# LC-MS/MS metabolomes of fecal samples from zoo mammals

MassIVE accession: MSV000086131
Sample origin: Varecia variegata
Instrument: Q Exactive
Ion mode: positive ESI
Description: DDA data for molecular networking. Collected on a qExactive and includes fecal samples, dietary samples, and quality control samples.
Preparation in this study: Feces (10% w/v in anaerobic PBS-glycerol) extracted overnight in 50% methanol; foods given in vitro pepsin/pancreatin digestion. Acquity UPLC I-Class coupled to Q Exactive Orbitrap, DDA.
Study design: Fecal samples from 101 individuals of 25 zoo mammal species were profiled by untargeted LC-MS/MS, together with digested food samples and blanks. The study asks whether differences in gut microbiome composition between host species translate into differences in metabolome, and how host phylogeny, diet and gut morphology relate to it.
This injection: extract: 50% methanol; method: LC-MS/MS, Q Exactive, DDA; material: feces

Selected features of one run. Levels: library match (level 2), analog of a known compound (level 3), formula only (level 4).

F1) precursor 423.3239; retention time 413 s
95.0856: 496 = C7H11+ | 105.0699: 263 = C8H9+ | 109.1012: 294 = C8H13+ | 119.0855: 293 = C9H11+ | 121.1011: 288 = C9H13+
135.1166: 345 = C10H15+ | 145.1013: 305 = C11H13+ | 159.1168: 282 = C12H15+ | 175.1480: 283 = C13H19+ | 187.1479: 1000 = C14H19+
189.1632: 468 = C14H21+ | 191.1431: 311 = C13H19O+ | 201.1642: 759 = C15H21+ | 423.3246: 334 = C29H43O2+ (precursor)
Annotation: Ion formula C29H43O2+; adduct and structure open. Confidence 1.00.

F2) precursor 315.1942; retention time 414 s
147.0804: 33 = C10H11O+ | 187.1117: 1000 = C13H15O+ | 199.1117: 66 = C14H15O+ | 213.1275: 41 = C15H17O+ | 227.1428: 70 = C16H19O+
269.1899: 101 = C19H25O+ | 315.1952: 429 = C20H27O3+ (precursor)
Annotation: 1,4a-dimethyl-9-oxo-7-propan-2-yl-3,4,10,10a-tetrahydro-2H-phenanthrene-1-carboxylic acid, C20H26O3, [M+H]+, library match (level 2). SMILES CC(C)c1ccc2c(c1)C(=O)CC1C(C)(C(=O)O)CCCC21C. Compound class: Lipids and lipid-like molecules / Prenol lipids.

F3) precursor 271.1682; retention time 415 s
55.0546: 249 = C4H7+ | 67.0544: 469 = C5H7+ | 69.0700: 260 = C5H9+ | 79.0542: 1000 = C6H7+ | 83.0492: 351 = C5H7O+
91.0542: 362 = C7H7+ | 95.0855: 254 = C7H11+ | 105.0699: 802 = C8H9+ | 109.1011: 319 = C8H13+ | 117.0698: 818 = C9H9+
129.0699: 262 = C10H9+ | 131.0855: 513 = C10H11+ | 155.0854: 476 = C12H11+ | 169.1008: 315 = C13H13+
Annotation: Ion formula C18H23O2+; adduct and structure open. Confidence 1.00.

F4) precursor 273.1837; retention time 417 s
90.0549: 272 | 93.0700: 118 = C7H9+ | 95.0855: 163 = C7H11+ | 107.0853: 109 = C8H11+ | 113.0708: 224
119.0855: 264 = C9H11+ | 121.1011: 126 = C9H13+ | 133.1012: 158 = C10H13+ | 147.1167: 98 = C11H15+ | 157.1013: 194 = C12H13+
171.1169: 349 = C13H15+ | 213.1635: 1000 = C16H21+ | 227.1790: 98 = C17H23+ | 273.1860: 396 = C18H25O2+ (precursor)
Annotation: Ion formula C18H25O2+; adduct and structure open. Confidence 1.00.

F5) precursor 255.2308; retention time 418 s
57.0702: 980 = C4H9+ | 69.0700: 829 = C5H9+ | 71.0856: 805 = C5H11+ | 81.0699: 667 = C6H9+ | 83.0855: 1000 = C6H11+
85.1012: 442 = C6H13+ | 95.0855: 621 = C7H11+ | 97.1011: 814 = C7H13+ | 107.0855: 457 = C8H11+ | 121.1012: 538 = C9H13+
135.1167: 663 = C10H15+ | 149.1324: 650 | 163.1481: 441 | 219.2104: 530 = C16H27+
Annotation: Ion formula C16H31O2+; adduct and structure open. Likely class: Fatty Acyls. Confidence 1.00.

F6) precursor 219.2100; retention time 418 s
67.0544: 117 = C5H7+ | 81.0699: 261 = C6H9+ | 93.0699: 220 = C7H9+ | 95.0855: 274 = C7H11+ | 107.0855: 289 = C8H11+
109.1012: 188 = C8H13+ | 121.1011: 535 = C9H13+ | 123.1169: 158 = C9H15+ | 135.1167: 591 = C10H15+ | 137.1324: 108 = C10H17+
149.1325: 466 = C11H17+ | 163.1480: 293 = C12H19+ | 177.1638: 98 = C13H21+ | 219.2105: 1000 = C16H27+ (precursor)
Annotation: Ion formula C16H27+; adduct and structure open. Confidence 1.00. May be an in-source fragment of F5.

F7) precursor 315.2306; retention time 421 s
85.0647: 131 = C5H9O+ | 97.0648: 907 = C6H9O+ | 109.0648: 760 = C7H9O+ | 123.0802: 67 = C8H11O+ | 145.1010: 56 = C11H13+
147.1169: 111 = C11H15+ | 159.1171: 52 = C12H15+ | 173.1322: 85 = C13H17+ | 215.1788: 57 = C16H23+ | 239.1788: 100 = C18H23+
255.2101: 54 = C19H27+ | 279.2108: 134 = C21H27+ | 297.2211: 380 = C21H29O+ | 315.2317: 1000 = C21H31O2+ (precursor)
Annotation: progesterone, C21H30O2, [M+H]+, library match (level 2). SMILES CC(=O)C1CCC2C3CCC4=CC(=O)CCC4(C)C3CCC12C Ambiguous: CC(=O)C1CCC2C3CC=C4CC(=O)CCC4(C)C3CCC12C fits too. Belongs to Lipids and lipid-like molecules > Steroids and steroid derivatives.

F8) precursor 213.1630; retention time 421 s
116.9721: 35 | 121.9575: 37 | 129.0698: 54 = C10H9+ | 130.9582: 72 | 131.0016: 57
131.9296: 55 | 143.0855: 131 = C11H11+ | 148.9686: 120 | 149.0121: 149 | 149.9402: 95
157.1012: 203 = C12H13+ | 167.0227: 36 | 171.1167: 362 = C13H15+ | 213.1635: 1000 = C16H21+ (precursor)
Annotation: Ion formula C16H21+; adduct and structure open. Confidence 0.97.

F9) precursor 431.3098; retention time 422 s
60.0447: 101 = C2H6NO+ | 88.0393: 27 | 95.0854: 26 | 97.1011: 36 | 106.0498: 372 = C3H8NO3+
116.0344: 67 = C4H6NO3+ | 145.0607: 1000 = C5H9N2O3+ | 163.0713: 89 = C5H11N2O4+ | 233.2264: 69 = C17H29+ | 251.2362: 43 = C17H31O+
280.2632: 206 = C18H34NO+ | 298.2734: 105 = C18H36NO2+ | 326.2690: 39 | 395.2899: 60 = C22H39N2O4+
Annotation: Likely formula C22H42N2O6 ([M+H]+, ion C22H43N2O6+). Likely class: Carboxylic acids and derivatives. Confidence 0.99.
Chance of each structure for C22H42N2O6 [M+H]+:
30% N-3-hydroxy-13-methyl-hexadecanoyl glycyl-serine, CC(C)CCCCCCCCCCCC(O)CC(=O)NCC(=O)NC(CO)C(=O)O
3% CCCCCCCCCCCCCCC(O)CC(=O)NCC(=O)NC(CO)C(=O)O (in silico)
3% CCCC(C)CCCCCCCCCC(O)CC(=O)NCC(=O)NC(CO)C(=O)O
64% not listed

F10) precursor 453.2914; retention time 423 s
89.0596: 9 | 110.0213: 49 = C3H5NNaO2+ | 128.0318: 358 = C3H7NNaO3+ | 140.0315: 16 = C4H7NNaO3+ | 227.0629: 11
348.2512: 31 = C19H35NNaO3+ | 366.2612: 400 = C19H37NNaO4+ | 371.1639: 37 | 391.2923: 15 | 435.2820: 147 = C22H40N2NaO5+
453.2928: 1000 = C22H42N2NaO6+ (precursor)
Annotation: Likely formula C22H42N2O6 ([M+Na]+, ion C22H42N2NaO6+). Likely class: Carboxylic acids and derivatives. Confidence 1.00.
Chance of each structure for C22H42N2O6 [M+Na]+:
44% N-3-hydroxy-13-methyl-hexadecanoyl glycyl-serine, CC(C)CCCCCCCCCCCC(O)CC(=O)NCC(=O)NC(CO)C(=O)O
5% CCCCCCCCCCCCCCC(O)CC(=O)NCC(=O)NC(CO)C(=O)O (in silico)
51% not listed

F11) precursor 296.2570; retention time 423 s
62.0603: 1000 = C2H8NO+ | 67.0544: 273 = C5H7+ | 69.0699: 384 = C5H9+ | 81.0698: 472 = C6H9+ | 83.0854: 302 = C6H11+
95.0854: 496 = C7H11+ | 109.1011: 419 = C8H13+ | 113.0708: 356 | 121.1011: 366 = C9H13+ | 135.1168: 474 = C10H15+
153.1274: 789 = C10H17O+ | 201.0720: 513 | 215.0112: 478 | 279.2314: 382 = C18H31O2+
Annotation: NAE 16:2, C18H33NO2, [M+H]+; N-acylethanolamine by its class-specific fragments.

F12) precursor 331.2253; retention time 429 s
85.0647: 164 = C5H9O+ | 95.0853: 71 = C7H11+ | 113.0597: 434 = C6H9O2+ | 125.0596: 341 = C7H9O2+ | 137.0596: 138 = C8H9O2+
147.1166: 92 = C11H15+ | 175.1476: 74 | 189.1634: 80 | 201.1638: 105 = C15H21+ | 219.1746: 79
277.1941: 74 | 295.2051: 238 = C21H27O+ | 313.2158: 367 = C21H29O2+ | 331.2266: 1000 = C21H31O3+ (precursor)
Annotation: Level 3: related to the [M+H]+ ion of progesterone, CC(=O)C1CCC2C3CCC4=CC(=O)CCC4(C)C3CCC12C, with +O (+15.9949 Da). That gives C21H30O3 ([M+H]+). The link is tentative.

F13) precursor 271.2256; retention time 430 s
57.0702: 150 = C4H9+ | 69.0700: 274 = C5H9+ | 81.0698: 205 = C6H9+ | 83.0855: 224 = C6H11+ | 85.1011: 652 = C6H13+
95.0854: 323 = C7H11+ | 97.1011: 266 = C7H13+ | 107.0855: 169 = C8H11+ | 109.1012: 194 = C8H13+ | 111.1167: 128 = C8H15+
113.0960: 1000 = C7H13O+ | 123.1167: 141 = C9H15+ | 133.1011: 148 = C10H13+ | 217.1949: 198 = C16H25+
Annotation: Likely formula C16H30O3 ([M+H]+, ion C16H31O3+). Confidence 0.92.
Chance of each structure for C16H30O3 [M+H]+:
30% 10-keto palmitic acid, CCCCCCC(=O)CCCCCCCCC(=O)O
70% not listed

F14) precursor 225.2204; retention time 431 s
57.0702: 202 = C4H9+ | 67.0543: 75 = C5H7+ | 69.0699: 98 = C5H9+ | 81.0698: 159 = C6H9+ | 83.0855: 64 = C6H11+
85.1011: 1000 = C6H13+ | 95.0854: 287 = C7H11+ | 97.1011: 131 = C7H13+ | 109.1011: 195 = C8H13+ | 113.0960: 941 = C7H13O+
123.1167: 137 = C9H15+ | 161.9694: 100 | 207.2105: 68 = C15H27+ | 225.2208: 80 = C15H29O+ (precursor)
Annotation: Ion formula C15H29O+; adduct and structure open. Confidence 0.99.

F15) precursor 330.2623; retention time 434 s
69.0699: 61 = C5H9+ | 76.0392: 1000 = C2H6NO2+ | 81.0699: 102 = C6H9+ | 83.0855: 101 = C6H11+ | 95.0853: 72 = C7H11+
97.1011: 111 = C7H13+ | 107.0855: 65 = C8H11+ | 109.1010: 60 = C8H13+ | 111.1167: 46 = C8H15+ | 121.1012: 111 = C9H13+
123.1165: 64 = C9H15+ | 135.1165: 95 = C10H15+ | 149.1325: 54 = C11H17+ | 219.2106: 54 = C16H27+
Annotation: Level 2: 3-hydroxyhexadecanoyl glycine | C18H35NO4 | [M+H]+ | C(CCC)CCCCCCCCCC(O)CC(=O)NCC(=O)O Chain, branch and double-bond positions are not determined. (Organic acids and derivatives / Carboxylic acids and derivatives)

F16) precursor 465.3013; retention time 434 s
81.0697: 550 | 95.0854: 794 = C7H11+ | 109.1011: 723 = C8H13+ | 121.1013: 395 = C9H13+ | 135.1168: 444 = C10H15+
147.1162: 416 = C11H15+ | 149.1325: 420 = C11H17+ | 161.1322: 501 = C12H17+ | 175.1478: 437 = C13H19+ | 189.1637: 536 = C14H21+
203.1795: 622 = C15H23+ | 215.1794: 1000 = C16H23+ | 367.3344: 393 | 465.3008: 536 = C27H45O4S+ (precursor)
Annotation: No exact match. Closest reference: 5beta-Cholestane-3alpha,7alpha,26-triol, CC(CO)CCCC(C)C1CCC2C3C(O)CC4CC(O)CCC4(C)C3CCC12C ([M+H-2H2O]+ 385.3465), shifted by +79.9568 (+O3S). That gives C27H45O4S+. Most simply sulfate added, position undetermined. Treat the relationship as a lead only.

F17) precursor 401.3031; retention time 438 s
95.0854: 234 = C7H11+ | 97.0647: 1000 = C6H9O+ | 109.0649: 136 = C7H9O+ | 109.1013: 122 = C8H13+ | 113.0960: 294 = C7H13O+
121.1011: 116 = C9H13+ | 133.1010: 159 = C10H13+ | 147.1171: 148 = C11H15+ | 161.1325: 129 = C12H17+ | 177.1273: 803 = C12H17O+
189.1638: 131 = C14H21+ | 343.2224: 126 | 365.2824: 237 = C26H37O+ | 383.2937: 498 = C26H39O2+
Annotation: Likely formula C26H40O3 ([M+H]+, ion C26H41O3+). Likely class: Steroids and steroid derivatives. Confidence 0.86.
Chance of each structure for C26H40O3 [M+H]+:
5% CCC(=O)CCC(C)C1CCC2C3C(O)CC4=CC(=O)CCC4(C)C3CCC12C
3% CC(CCC(C)C1CCC2C3CCC4=CC(=O)CCC4(C)C3CCC12C)C(=O)O
3% CCC(=O)CCC(C)C1CCC2C3CCC4=CC(=O)CCC4(C)C3(O)CCC12C
89% not listed

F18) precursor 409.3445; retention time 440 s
95.0855: 338 = C7H11+ | 107.0855: 254 = C8H11+ | 109.1010: 252 = C8H13+ | 121.1011: 271 = C9H13+ | 149.1326: 375 = C11H17+
163.1481: 271 = C12H19+ | 175.1481: 204 = C13H19+ | 177.1636: 535 = C13H21+ | 187.1478: 172 = C14H19+ | 189.1634: 213 = C14H21+
191.1784: 163 = C14H23+ | 203.1792: 1000 = C15H23+ | 205.1586: 650 = C14H21O+ | 409.3461: 283 = C29H45O+ (precursor)
Annotation: Ion formula C29H45O+; adduct and structure open. Likely class: Prenol lipids. Confidence 0.99.

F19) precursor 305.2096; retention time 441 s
67.0544: 540 = C5H7+ | 81.0700: 546 = C6H9+ | 93.0700: 934 = C7H9+ | 95.0854: 805 = C7H11+ | 107.0854: 827 = C8H11+
109.1012: 1000 = C8H13+ | 119.0855: 772 = C9H11+ | 121.1013: 768 = C9H13+ | 131.0853: 812 = C10H11+ | 133.1011: 947 = C10H13+
145.1012: 471 = C11H13+ | 147.1167: 613 = C11H15+ | 171.1167: 611 = C13H15+ | 227.1797: 499 = C17H23+
Annotation: Ion formula C19H29O3+; adduct and structure open. Confidence 0.99.

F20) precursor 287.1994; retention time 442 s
93.0698: 205 = C7H9+ | 109.1012: 243 = C8H13+ | 119.0855: 286 = C9H11+ | 131.0855: 199 = C10H11+ | 133.1012: 176 = C10H13+
139.0753: 198 = C8H11O2+ | 157.1012: 537 = C12H13+ | 171.1167: 803 = C13H15+ | 185.1323: 209 = C14H17+ | 204.9826: 231
217.1219: 284 = C14H17O2+ | 222.9929: 604 | 227.1792: 1000 = C17H23+ | 287.2002: 617 = C19H27O2+ (precursor)
Annotation: Ion formula C19H27O2+; adduct and structure open. Confidence 0.99.

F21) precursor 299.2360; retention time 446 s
81.0698: 802 = C6H9+ | 85.0647: 586 = C5H9O+ | 95.0854: 160 = C7H11+ | 131.0853: 180 = C10H11+ | 147.1167: 216 = C11H15+
159.1167: 308 = C12H15+ | 161.1323: 186 = C12H17+ | 171.1167: 154 = C13H15+ | 175.1481: 150 = C13H19+ | 189.1270: 237 = C13H17O+
199.1479: 207 = C15H19+ | 225.1633: 183 = C17H21+ | 281.2258: 1000 = C21H29+ | 299.2363: 748 = C21H31O+ (precursor)
Annotation: C21H32O2, seen as [M+H-H2O]+. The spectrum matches pregnenolone, C1CC(C(C)=O)C2(C)CCC3C(CC=C4CC(O)CCC43C)C12 (MSI level 2). Class: Lipids and lipid-like molecules > Steroids and steroid derivatives.

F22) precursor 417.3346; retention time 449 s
69.0699: 199 = C5H9+ | 81.0699: 174 = C6H9+ | 95.0854: 304 = C7H11+ | 97.0647: 1000 = C6H9O+ | 109.0648: 112 = C7H9O+
109.1010: 194 | 121.0646: 112 = C8H9O+ | 149.0960: 138 = C10H13O+ | 149.1324: 107 | 159.1168: 144 = C12H15+
177.1273: 700 = C12H17O+ | 271.2054: 116 = C19H27O+ | 381.3143: 377 = C27H41O+ | 399.3252: 484 = C27H43O2+
Annotation: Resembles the [M+H]+ spectrum of 7alpha-Hydroxy-4-cholesten-3-one (CC(C)CCCC(C)C1CCC2C3C(O)C=C4CC(=O)CCC4(C)C3CCC12C, m/z 401.3414); the precursor differs by +O. Likely C27H44O3, observed as [M+H]+. Reads as an extra oxygen (hydroxylated or oxidized form). The formula is firmer than the structure.

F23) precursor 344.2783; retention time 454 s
57.0702: 43 = C4H9+ | 69.0699: 73 = C5H9+ | 76.0392: 1000 = C2H6NO2+ | 81.0699: 89 = C6H9+ | 83.0855: 99 = C6H11+
95.0854: 86 = C7H11+ | 97.1011: 109 = C7H13+ | 109.1013: 58 = C8H13+ | 111.1168: 57 = C8H15+ | 121.1011: 105 = C9H13+
135.1167: 89 = C10H15+ | 149.1324: 62 = C11H17+ | 163.1480: 42 = C12H19+ | 233.2258: 55 = C17H29+
Annotation: Ion formula C19H38NO4+; adduct and structure open. Likely class: Carboxylic acids and derivatives. Confidence 1.00.

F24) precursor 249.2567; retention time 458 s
55.0546: 51 = C4H7+ | 57.0701: 38 | 67.0543: 428 = C5H7+ | 69.0699: 278 = C5H9+ | 81.0699: 781 = C6H9+
83.0855: 202 = C6H11+ | 95.0855: 1000 = C7H11+ | 97.1012: 176 = C7H13+ | 109.1011: 715 = C8H13+ | 123.1167: 365 = C9H15+
137.1324: 120 = C10H17+ | 179.1795: 83 = C13H23+ | 193.1222: 47 | 249.2571: 137 = C18H33+ (precursor)
Annotation: Ion formula C18H33+; adduct and structure open. Confidence 1.00.

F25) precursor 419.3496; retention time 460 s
69.0701: 201 = C5H9+ | 81.0698: 394 = C6H9+ | 95.0855: 470 = C7H11+ | 109.1009: 284 = C8H13+ | 147.1164: 227 = C11H15+
159.1169: 262 = C12H15+ | 187.1476: 221 = C14H19+ | 199.1479: 211 = C15H19+ | 201.1638: 254 = C15H21+ | 213.1638: 200 = C16H21+
241.1941: 292 | 255.2095: 303 | 365.3199: 238 = C27H41+ | 383.3296: 1000 = C27H43O+
Annotation: Ion formula C27H47O3+; adduct and structure open. Likely class: Steroids and steroid derivatives. Confidence 1.00.

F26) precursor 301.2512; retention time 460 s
81.0699: 102 = C6H9+ | 95.0854: 104 = C7H11+ | 109.1010: 105 = C8H13+ | 135.1166: 208 = C10H15+ | 147.1167: 245 = C11H15+
149.1324: 128 = C11H17+ | 161.1324: 157 = C12H17+ | 173.1324: 151 = C13H17+ | 175.1480: 96 = C13H19+ | 187.1479: 107 = C14H19+
201.1635: 157 = C15H21+ | 227.1791: 97 = C17H23+ | 283.2415: 1000 = C21H31+ | 301.2521: 454 = C21H33O+ (precursor)
Annotation: Ion formula C21H33O+; adduct and structure open. Likely class: Steroids and steroid derivatives. Confidence 1.00.

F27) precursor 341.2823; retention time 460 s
85.0647: 131 = C5H9O+ | 95.0853: 91 = C7H11+ | 109.1011: 97 = C8H13+ | 121.1008: 82 = C9H13+ | 135.1167: 134 = C10H15+
149.1322: 81 = C11H17+ | 159.1165: 84 = C12H15+ | 175.1483: 86 = C13H19+ | 187.1478: 103 = C14H19+ | 213.1638: 201 = C16H21+
227.1792: 132 = C17H23+ | 241.1945: 101 = C18H25+ | 323.2728: 1000 = C24H35+ | 341.2842: 596 = C24H37O+ (precursor)
Annotation: Ion formula C24H37O+; adduct and structure open. Likely class: Steroids and steroid derivatives. Confidence 1.00.
Chance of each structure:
4% CC(CCC=O)C1CCC2C3CCC4CC(O)CCC4(C)C3=CCC12C as [M+H-H2O]+
3% CC(=O)CCCC1CCC2C3CC=C4CC(O)CCC4(C)C3CCC12C as [M+H-H2O]+
3% Lithocholic acid, CC(CCC(=O)O)C1CCC2C3CCC4CC(O)CCC4(C)C3CCC12C as [M+H-2H2O]+
90% not listed

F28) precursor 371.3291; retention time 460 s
81.0699: 745 = C6H9+ | 95.0855: 1000 = C7H11+ | 109.1011: 769 = C8H13+ | 121.1008: 633 = C9H13+ | 135.1167: 889 = C10H15+
149.1328: 751 = C11H17+ | 161.1320: 600 = C12H17+ | 163.1486: 702 = C12H19+ | 175.1478: 508 = C13H19+ | 189.1635: 745 = C14H21+
203.1793: 591 = C15H23+ | 215.1790: 627 = C16H23+ | 353.3202: 646 = C26H41+ | 371.3301: 809 = C26H43O+ (precursor)
Annotation: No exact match. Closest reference: 24(S)-hydroxycholesterol, CC(C)C(O)CCC(C)C1CCC2C3CC=C4CC(O)CCC4(C)C3CCC12C ([M+H-H2O]+ 385.3465), shifted by -14.0157 (-CH2). That gives C26H43O+. The formula is firmer than the structure.

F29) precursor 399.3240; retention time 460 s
81.0698: 391 = C6H9+ | 95.0854: 543 = C7H11+ | 109.1011: 383 = C8H13+ | 121.1011: 328 = C9H13+ | 135.1167: 483 = C10H15+
147.1167: 458 = C11H15+ | 149.1324: 358 = C11H17+ | 161.1324: 578 = C12H17+ | 175.1479: 445 = C13H19+ | 189.1635: 372 = C14H21+
201.1635: 338 = C15H21+ | 203.1793: 372 = C15H23+ | 215.1791: 569 = C16H23+ | 399.3250: 1000 = C27H43O2+ (precursor)
Annotation: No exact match. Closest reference: ChenoDeoxyCholic acid, CC(CCC(=O)O)C1CCC2C3C(O)CC4CC(O)CCC4(C)C3CCC12C ([M+H-2H2O]+ 357.2788), shifted by +42.0470 (+C3H6). Ion formula C27H43O2+.

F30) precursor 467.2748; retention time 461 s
57.0338: 23 | 67.0545: 35 | 69.0700: 30 | 81.0699: 85 = C6H9+ | 83.0854: 43 = C6H11+
95.0855: 83 = C7H11+ | 97.1011: 35 | 98.9841: 415 = H4O4P+ | 109.1012: 70 = C8H13+ | 123.1168: 31
155.0103: 1000 = C3H8O5P+ | 173.0209: 166 = C3H10O6P+ | 229.0471: 55 = C6H14O7P+ | 317.2444: 23
Annotation: Ion formula C22H44O8P+; adduct and structure open. Likely class: Glycerophospholipids. Confidence 0.99.

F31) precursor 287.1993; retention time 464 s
93.0698: 151 = C7H9+ | 95.0854: 206 = C7H11+ | 129.0699: 107 = C10H9+ | 131.0855: 198 = C10H11+ | 157.1011: 313 = C12H13+
171.1167: 461 = C13H15+ | 185.1325: 118 = C14H17+ | 204.9821: 225 | 213.1635: 1000 = C16H21+ | 222.9928: 510
227.1792: 292 = C17H23+ | 244.2628: 102 | 255.1743: 96 = C18H23O+ | 287.2002: 178 = C19H27O2+ (precursor)
Annotation: Ion formula C19H27O2+; adduct and structure open. Confidence 0.99.

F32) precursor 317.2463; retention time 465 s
85.0647: 222 = C5H9O+ | 121.1012: 151 = C9H13+ | 133.1011: 194 = C10H13+ | 135.1166: 322 = C10H15+ | 147.1167: 243 = C11H15+
149.1326: 148 = C11H17+ | 159.1168: 195 = C12H15+ | 173.1324: 169 = C13H17+ | 179.1430: 164 | 241.1942: 215 = C18H25+
255.2103: 152 = C19H27+ | 281.2259: 1000 = C21H29+ | 299.2360: 871 = C21H31O+ | 317.2479: 438 = C21H33O2+ (precursor)
Annotation: Level 3: C21H32O2 | [M+H]+ | pregnenolone or isomer | CC(=O)C1CCC2C3CC=C4CC(O)CCC4(C)C3CCC12C. Class: Lipids and lipid-like molecules / Steroids and steroid derivatives.

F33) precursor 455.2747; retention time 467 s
57.0338: 39 | 57.0702: 52 = C4H9+ | 69.0700: 52 = C5H9+ | 71.0855: 34 | 83.0854: 69 = C6H11+
95.0853: 42 = C7H11+ | 97.1011: 71 = C7H13+ | 98.9841: 314 = H4O4P+ | 109.1010: 34 | 111.0804: 41 = C7H11O+
155.0102: 1000 = C3H8O5P+ | 173.0209: 111 = C3H10O6P+ | 203.1793: 37 | 229.0468: 43 = C6H14O7P+
Annotation: Ion formula C21H44O8P+; adduct and structure open. Likely class: Glycerophospholipids. Confidence 0.98.
